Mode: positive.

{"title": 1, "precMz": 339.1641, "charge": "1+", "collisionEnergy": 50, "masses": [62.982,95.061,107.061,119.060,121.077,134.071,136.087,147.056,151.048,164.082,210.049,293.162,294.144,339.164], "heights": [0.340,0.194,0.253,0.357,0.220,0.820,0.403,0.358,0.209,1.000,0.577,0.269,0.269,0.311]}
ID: Ion C13H24N4NaO5+, likely [M+Na]+ of C13H24N4O5; structure open. This ion alone may not settle the call. tR 8.6 min.

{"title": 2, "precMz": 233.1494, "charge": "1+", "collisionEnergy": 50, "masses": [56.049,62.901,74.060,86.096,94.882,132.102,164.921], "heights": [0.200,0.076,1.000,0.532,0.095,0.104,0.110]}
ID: Assigned ions: 86.096 C5H12N+, 74.060 C3H8NO+, 56.049 C3H6N+. The ion is C10H21N2O4+. Likely class: Carboxylic acids and derivatives. tR 8.6 min.

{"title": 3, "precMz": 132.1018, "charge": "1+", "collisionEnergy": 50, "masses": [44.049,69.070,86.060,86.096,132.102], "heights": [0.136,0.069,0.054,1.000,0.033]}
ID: Losses: CH2O2 (formic acid (or H2O + CO)) to 86.096, C4H8O2 (C4H8O2) to 44.049. Diagnostic: 86.096 leucine/isoleucine immonium. Level 3: C6H13NO2 | [M+H]+ | Leucine or isomer | CC(C)CC(N)C(=O)O Could also be Norleucine (CCCCC(N)C(=O)O). Belongs to Organic acids and derivatives > Carboxylic acids and derivatives. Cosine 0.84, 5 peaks. tR 8.6 min.

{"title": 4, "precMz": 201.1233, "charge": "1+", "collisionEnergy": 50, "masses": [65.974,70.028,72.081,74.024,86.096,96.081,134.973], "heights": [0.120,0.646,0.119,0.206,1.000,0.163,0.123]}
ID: The ion is C9H17N2O3+. Likely class: Carboxylic acids and derivatives. Possibly formed in the source. tR 8.7 min.

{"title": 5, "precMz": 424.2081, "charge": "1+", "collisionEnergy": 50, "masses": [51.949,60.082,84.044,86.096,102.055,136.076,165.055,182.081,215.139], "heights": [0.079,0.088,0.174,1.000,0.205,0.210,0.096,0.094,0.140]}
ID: Main product ions: 136.076 C8H10NO+, 102.055 C4H8NO2+, 86.096 C5H12N+, 84.044 C4H6NO+. Ion C20H30N3O7+, likely [M+H]+ of C20H29N3O7; structure open. Likely class: Polypeptides. tR 8.7 min.
Structure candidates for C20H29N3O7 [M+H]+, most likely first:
Ile-Glu-Tyr, CCC(C)C(N)C(=O)NC(CCC(=O)O)C(=O)NC(Cc1ccc(O)cc1)C(=O)O 53%
Leu-Glu-Tyr, CC(C)CC(N)C(=O)NC(CCC(=O)O)C(=O)NC(Cc1ccc(O)cc1)C(=O)O 5%
none of these 42%

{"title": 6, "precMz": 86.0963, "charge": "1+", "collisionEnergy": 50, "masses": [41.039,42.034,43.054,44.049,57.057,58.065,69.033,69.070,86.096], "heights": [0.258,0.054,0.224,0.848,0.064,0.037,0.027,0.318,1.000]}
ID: Peaks explained: 69.070 C5H9+, 44.049 C2H6N+. The ion is C5H12N+. Possibly formed in the source. tR 8.7 min.

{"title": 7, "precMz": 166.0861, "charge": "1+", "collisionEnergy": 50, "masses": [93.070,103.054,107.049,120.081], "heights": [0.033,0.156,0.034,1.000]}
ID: Fragments: 120.081 C8H10N+, 107.049 C7H7O+, 103.054 C8H7+, 93.070 C7H9+. [M+H]+ of Phenylalanine (C9H11NO2); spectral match. NC(Cc1ccccc1)C(=O)O. Class: Organic acids and derivatives > Carboxylic acids and derivatives. tR 8.7 min.

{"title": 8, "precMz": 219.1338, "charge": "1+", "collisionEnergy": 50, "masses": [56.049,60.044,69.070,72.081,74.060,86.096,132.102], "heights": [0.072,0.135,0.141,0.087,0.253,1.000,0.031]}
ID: Fragments: 86.096 C5H12N+, 74.060 C3H8NO+, 72.081 C4H10N+, 69.070 C5H9+, 60.044 C2H6NO+, 56.049 C3H6N+. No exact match. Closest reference: gamma-Glutamyl-2-aminobutyric acid, CCC(NC(=O)CCC(N)C(=O)O)C(=O)O ([M+H]+ 233.1132), shifted by -13.9793 (+H2 -O). So [M+H]+ of C9H18N2O4. Most simply a carbonyl reduced to CH2, position undetermined. The formula is firmer than the structure. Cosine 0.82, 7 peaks. tR 8.7 min.

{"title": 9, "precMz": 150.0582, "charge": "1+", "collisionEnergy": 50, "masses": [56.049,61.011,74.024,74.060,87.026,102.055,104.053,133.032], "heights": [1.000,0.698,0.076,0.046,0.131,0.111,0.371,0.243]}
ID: Losses: H3N (ammonia) to 133.032, CH2O2 (formic acid (or H2O + CO)) to 104.053, CH4S (methanethiol) to 102.055. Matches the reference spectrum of Methionine. Formula C5H11NO2S, ion [M+H]+, structure CSCCC(N)C(=O)O. Belongs to Organic acids and derivatives > Carboxylic acids and derivatives. tR 8.7 min.

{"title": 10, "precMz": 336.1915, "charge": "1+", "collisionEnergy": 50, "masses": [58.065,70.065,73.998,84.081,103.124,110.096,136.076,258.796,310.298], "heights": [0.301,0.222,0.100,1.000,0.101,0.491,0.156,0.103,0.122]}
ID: Fragments: 110.096 C7H12N+, 84.081 C5H10N+. Ion C17H26N3O4+, likely [M+H]+ of C17H25N3O4; structure open. Likely class: Carboxylic acids and derivatives. tR 8.7 min.
Structure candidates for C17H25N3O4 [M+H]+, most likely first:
NCCCN1CCCC1C(=O)NC(Cc1ccc(O)cc1)C(=O)O (in silico) 12%
none of these 88%

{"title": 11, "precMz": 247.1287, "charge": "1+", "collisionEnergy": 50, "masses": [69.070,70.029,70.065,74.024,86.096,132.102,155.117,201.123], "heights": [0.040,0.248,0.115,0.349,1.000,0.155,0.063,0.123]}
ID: Fragment formulas: 201.123 C9H17N2O3+, 132.102 C6H14NO2+, 86.096 C5H12N+, 74.024 C2H4NO2+, 70.065 C4H8N+, 70.029 C3H4NO+. Ion C10H19N2O5+, likely [M+H]+ of C10H18N2O5; structure open. tR 8.7 min.
Structure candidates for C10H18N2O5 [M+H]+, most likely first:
beta-Aspartylleucine, CC(C)CC(NC(=O)CC(N)C(=O)O)C(=O)O 43%
Asp-Ile, CCC(C)C(NC(=O)C(N)CC(=O)O)C(=O)O 3%
none of these 54%

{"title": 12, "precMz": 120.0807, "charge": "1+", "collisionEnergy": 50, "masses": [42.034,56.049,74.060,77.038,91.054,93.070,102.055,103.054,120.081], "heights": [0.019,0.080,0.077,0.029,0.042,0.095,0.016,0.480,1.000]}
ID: Main product ions: 103.054 C8H7+, 93.070 C7H9+. The ion is C8H10N+. Possibly formed in the source. tR 8.7 min.

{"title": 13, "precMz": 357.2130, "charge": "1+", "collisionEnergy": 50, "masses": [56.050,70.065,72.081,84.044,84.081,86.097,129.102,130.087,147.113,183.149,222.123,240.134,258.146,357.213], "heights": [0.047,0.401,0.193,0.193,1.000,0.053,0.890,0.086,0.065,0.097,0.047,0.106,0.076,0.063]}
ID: Fragment formulas: 129.102 C6H13N2O+, 84.081 C5H10N+, 72.081 C4H10N+, 70.065 C4H8N+. The ion is C16H29N4O5+. tR 8.7 min.

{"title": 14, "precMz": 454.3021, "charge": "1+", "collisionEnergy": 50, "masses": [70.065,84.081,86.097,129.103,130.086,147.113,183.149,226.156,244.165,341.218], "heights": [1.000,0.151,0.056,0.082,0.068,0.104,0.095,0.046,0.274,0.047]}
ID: Fragment formulas: 244.165 C11H22N3O3+, 147.113 C6H15N2O2+, 84.081 C5H10N+, 70.065 C4H8N+. Ion C22H40N5O5+, likely [M+H]+ of C22H39N5O5; structure open. Likely class: Polypeptides. tR 8.7 min.
Structure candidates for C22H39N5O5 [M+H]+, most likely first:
CCC(C)C(N)C(=O)N1CCCC1C(=O)N1CCCC1C(=O)NC(CCCCN)C(=O)O (in silico) 20%
none of these 80%

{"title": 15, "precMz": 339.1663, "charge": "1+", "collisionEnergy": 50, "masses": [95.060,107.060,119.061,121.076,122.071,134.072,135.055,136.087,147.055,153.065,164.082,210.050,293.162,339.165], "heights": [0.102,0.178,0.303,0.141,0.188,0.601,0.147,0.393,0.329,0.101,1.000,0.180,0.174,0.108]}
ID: Assigned ions: 164.082 C8H10N3O+, 147.055 C8H7N2O+, 136.087 C7H10N3+, 134.072 C7H8N3+. Ion C15H23N4O5+, likely [M+H]+ of C15H22N4O5; structure open. Likely class: Carboxylic acids and derivatives. tR 8.7 min.

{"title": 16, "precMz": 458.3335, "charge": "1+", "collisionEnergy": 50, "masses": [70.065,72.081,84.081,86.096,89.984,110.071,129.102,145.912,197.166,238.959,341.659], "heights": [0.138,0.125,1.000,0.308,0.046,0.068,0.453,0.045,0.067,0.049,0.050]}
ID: Main product ions: 129.102 C6H13N2O+, 86.096 C5H12N+, 84.081 C5H10N+, 70.065 C4H8N+. Ion C22H44N5O5+, likely [M+H]+ of C22H43N5O5; structure open. tR 8.7 min.

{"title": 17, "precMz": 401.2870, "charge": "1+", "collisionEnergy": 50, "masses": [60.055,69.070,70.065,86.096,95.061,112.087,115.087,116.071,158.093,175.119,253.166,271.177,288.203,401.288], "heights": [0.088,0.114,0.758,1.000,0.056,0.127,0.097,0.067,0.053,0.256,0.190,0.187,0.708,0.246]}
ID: Fragments: 288.203 C12H26N5O3+, 175.119 C6H15N4O2+, 86.096 C5H12N+, 70.065 C4H8N+. isoleucylleucylarginine, CCC(C)C(N)C(=O)NC(CC(C)C)C(=O)NC(CCCN=C(N)N)C(=O)O or a close isomer (C18H36N6O4, [M+H]+). Likely class: Polypeptides. tR 8.7 min.

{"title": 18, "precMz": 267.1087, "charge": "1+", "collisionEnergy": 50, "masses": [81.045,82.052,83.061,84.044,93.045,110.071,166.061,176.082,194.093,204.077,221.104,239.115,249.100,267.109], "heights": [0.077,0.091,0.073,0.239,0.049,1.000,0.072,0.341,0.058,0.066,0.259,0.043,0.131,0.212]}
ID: Fragments: 221.104 C10H13N4O2+, 176.082 C9H10N3O+, 110.071 C5H8N3+. The ion is C11H15N4O4+. Likely class: Carboxylic acids and derivatives. tR 8.7 min.

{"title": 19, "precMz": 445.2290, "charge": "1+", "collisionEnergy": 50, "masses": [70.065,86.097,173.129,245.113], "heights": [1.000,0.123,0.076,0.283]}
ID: Ion C19H33N4O8+, likely [M+H]+ of C19H32N4O8; structure open. Likely class: Polypeptides. tR 8.7 min.

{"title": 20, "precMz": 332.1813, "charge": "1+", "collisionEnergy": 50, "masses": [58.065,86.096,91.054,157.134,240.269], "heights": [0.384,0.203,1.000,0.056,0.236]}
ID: Main product ions: 157.134 C8H17N2O+, 91.054 C7H7+, 86.096 C5H12N+, 58.065 C3H8N+. Ion C14H26N3O6+, likely [M+H]+ of C14H25N3O6; structure open. Likely class: Polypeptides. tR 8.7 min.
Structure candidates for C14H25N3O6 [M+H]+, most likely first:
Ile-Ala-Glu, CCC(C)C(N)C(=O)NC(C)C(=O)NC(CCC(=O)O)C(=O)O 27%
Ala-Ile-Glu, CCC(C)C(NC(=O)C(C)N)C(=O)NC(CCC(=O)O)C(=O)O 13%
none of these 60%

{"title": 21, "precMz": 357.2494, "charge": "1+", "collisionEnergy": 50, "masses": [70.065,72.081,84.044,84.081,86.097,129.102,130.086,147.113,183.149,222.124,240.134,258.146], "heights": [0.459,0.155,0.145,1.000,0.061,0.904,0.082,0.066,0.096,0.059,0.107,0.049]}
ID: Fragment formulas: 129.102 C6H13N2O+, 84.081 C5H10N+, 70.065 C4H8N+. Ion C17H33N4O4+, likely [M+H]+ of C17H32N4O4; structure open. tR 8.7 min.

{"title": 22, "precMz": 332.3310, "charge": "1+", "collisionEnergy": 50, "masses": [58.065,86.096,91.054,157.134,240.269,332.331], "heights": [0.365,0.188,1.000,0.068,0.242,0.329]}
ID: Assigned ions: 240.269 C16H34N+, 91.054 C7H7+, 86.096 C5H12N+, 58.065 C3H8N+. The ion is C23H42N+. Likely class: Benzene and substituted derivatives. tR 8.7 min.

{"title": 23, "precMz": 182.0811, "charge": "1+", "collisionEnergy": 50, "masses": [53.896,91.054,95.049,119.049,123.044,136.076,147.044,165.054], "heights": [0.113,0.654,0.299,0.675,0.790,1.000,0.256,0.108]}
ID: The precursor loses CH2O2 (formic acid (or H2O + CO)) to 136.076. Diagnostic: 136.076 tyrosine immonium. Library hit: Tyrosine; C9H11NO3; [M+H]+; NC(Cc1ccc(O)cc1)C(=O)O. Class: Organic acids and derivatives / Carboxylic acids and derivatives. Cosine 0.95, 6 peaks. tR 8.7 min.

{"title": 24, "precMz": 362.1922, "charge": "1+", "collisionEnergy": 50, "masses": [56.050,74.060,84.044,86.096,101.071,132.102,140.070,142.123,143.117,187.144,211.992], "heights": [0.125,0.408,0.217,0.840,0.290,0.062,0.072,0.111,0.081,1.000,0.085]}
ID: Fragments: 187.144 C9H19N2O2+, 101.071 C4H9N2O+, 86.096 C5H12N+, 84.044 C4H6NO+, 74.060 C3H8NO+, 56.050 C3H6N+. Ion C15H28N3O7+, likely [M+H]+ of C15H27N3O7; structure open. tR 8.7 min.
Structure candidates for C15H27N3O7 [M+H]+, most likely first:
Thr-Glu-Ile, CCC(C)C(NC(=O)C(CCC(=O)O)NC(=O)C(N)C(C)O)C(=O)O 16%
Thr-Ile-Glu, CCC(C)C(NC(=O)C(N)C(C)O)C(=O)NC(CCC(=O)O)C(=O)O 3%
none of these 81%

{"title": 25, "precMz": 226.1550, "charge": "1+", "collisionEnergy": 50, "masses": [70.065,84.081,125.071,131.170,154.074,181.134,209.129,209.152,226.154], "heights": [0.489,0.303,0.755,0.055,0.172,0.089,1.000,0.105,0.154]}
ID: Assigned ions: 209.129 C11H17N2O2+, 125.071 C6H9N2O+. Ion C11H20N3O2+, likely [M+H]+ of C11H19N3O2; structure open. Likely class: Carboxylic acids and derivatives. tR 8.7 min.
Structure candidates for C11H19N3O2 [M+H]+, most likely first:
NCCCCC1NC(=O)C2CCCN2C1=O 30%
none of these 70%

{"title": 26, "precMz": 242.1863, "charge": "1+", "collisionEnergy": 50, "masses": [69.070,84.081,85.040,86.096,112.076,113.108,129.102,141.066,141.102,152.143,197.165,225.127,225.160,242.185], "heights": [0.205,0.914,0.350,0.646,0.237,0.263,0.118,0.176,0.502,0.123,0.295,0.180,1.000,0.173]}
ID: Fragment formulas: 225.160 C12H21N2O2+, 84.081 C5H10N+. Ion C12H24N3O2+, likely [M+H]+ of C12H23N3O2; structure open. tR 8.7 min.
Structure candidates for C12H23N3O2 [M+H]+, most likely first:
3-(4-aminobutyl)-6-(2-methylpropyl)piperazine-2,5-dione, CC(C)CC1NC(=O)C(CCCCN)NC1=O 34%
3-(4-aminobutyl)-6-[(2S)-butan-2-yl]piperazine-2,5-dione, CCC(C)C1NC(=O)C(CCCCN)NC1=O (in silico) 12%
none of these 54%

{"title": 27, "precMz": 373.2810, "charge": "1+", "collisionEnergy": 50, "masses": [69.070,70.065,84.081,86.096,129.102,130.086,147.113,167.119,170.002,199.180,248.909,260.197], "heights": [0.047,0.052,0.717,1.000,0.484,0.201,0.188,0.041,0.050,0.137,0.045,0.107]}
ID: Characteristic ions: 86.096 leucine/isoleucine immonium. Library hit: isoleucylisoleucyllysine; C18H36N4O4; [M+H]+; CCC(C)C(N)C(=O)NC(C(=O)NC(CCCCN)C(=O)O)C(C)CC. No standard was run, so an isomer is possible. Compound class: Organic Polymers > Polypeptides. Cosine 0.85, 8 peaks. tR 8.7 min.

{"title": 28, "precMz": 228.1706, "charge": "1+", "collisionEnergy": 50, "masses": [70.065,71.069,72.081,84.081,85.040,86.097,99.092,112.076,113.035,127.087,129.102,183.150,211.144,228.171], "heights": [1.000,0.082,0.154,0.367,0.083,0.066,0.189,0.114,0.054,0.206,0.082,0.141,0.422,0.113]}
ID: Fragments: 211.144 C11H19N2O2+, 84.081 C5H10N+, 70.065 C4H8N+. The ion is C11H22N3O2+. tR 8.7 min.

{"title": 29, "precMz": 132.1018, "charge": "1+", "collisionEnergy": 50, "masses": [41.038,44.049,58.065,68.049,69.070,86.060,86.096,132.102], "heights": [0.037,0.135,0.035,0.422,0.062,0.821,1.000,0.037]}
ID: The ion is C6H14NO2+. Likely class: Carboxylic acids and derivatives. Possibly formed in the source. tR 8.7 min.

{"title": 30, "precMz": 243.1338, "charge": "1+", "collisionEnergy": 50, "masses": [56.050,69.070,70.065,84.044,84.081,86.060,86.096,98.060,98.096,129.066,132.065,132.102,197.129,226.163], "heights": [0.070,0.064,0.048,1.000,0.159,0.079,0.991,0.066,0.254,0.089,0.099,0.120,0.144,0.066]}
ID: Fragment formulas: 197.129 C10H17N2O2+, 132.102 C6H14NO2+, 98.096 C6H12N+, 86.096 C5H12N+, 84.081 C5H10N+, 84.044 C4H6NO+. The ion is C11H19N2O4+. Likely class: Carboxylic acids and derivatives. tR 8.7 min.

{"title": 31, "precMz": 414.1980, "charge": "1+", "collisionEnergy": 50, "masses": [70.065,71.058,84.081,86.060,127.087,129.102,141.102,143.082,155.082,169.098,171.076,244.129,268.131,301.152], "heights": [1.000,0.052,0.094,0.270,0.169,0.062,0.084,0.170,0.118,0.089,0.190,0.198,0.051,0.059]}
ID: Fragment formulas: 244.129 C10H18N3O4+, 171.076 C7H11N2O3+, 143.082 C6H11N2O2+, 127.087 C6H11N2O+, 86.060 C4H8NO+, 70.065 C4H8N+. Ion C17H28N5O7+, likely [M+H]+ of C17H27N5O7; structure open. Likely class: Polypeptides. tR 8.7 min.

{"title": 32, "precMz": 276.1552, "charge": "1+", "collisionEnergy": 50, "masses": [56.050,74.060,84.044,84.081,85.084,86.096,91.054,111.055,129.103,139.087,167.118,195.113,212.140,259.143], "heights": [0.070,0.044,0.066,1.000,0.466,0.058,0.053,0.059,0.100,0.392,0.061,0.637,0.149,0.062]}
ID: Ion C11H22N3O5+, likely [M+H]+ of C11H21N3O5; structure open. tR 8.7 min.

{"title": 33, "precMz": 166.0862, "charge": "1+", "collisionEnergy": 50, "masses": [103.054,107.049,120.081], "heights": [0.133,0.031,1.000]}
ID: Main product ions: 120.081 C8H10N+, 107.049 C7H7O+, 103.054 C8H7+. Putatively Phenylalanine (C9H11NO2, [M+H]+): NC(Cc1ccccc1)C(=O)O. Compound class: Carboxylic acids and derivatives. tR 8.7 min.

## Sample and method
Species: Escherichia coli
Mass spectrometer: Thermo Orbitrap Exploris 240
Strain: clinical isolate
Dose: 4x MIC
Material: culture supernatant
Time: 4 h
Study: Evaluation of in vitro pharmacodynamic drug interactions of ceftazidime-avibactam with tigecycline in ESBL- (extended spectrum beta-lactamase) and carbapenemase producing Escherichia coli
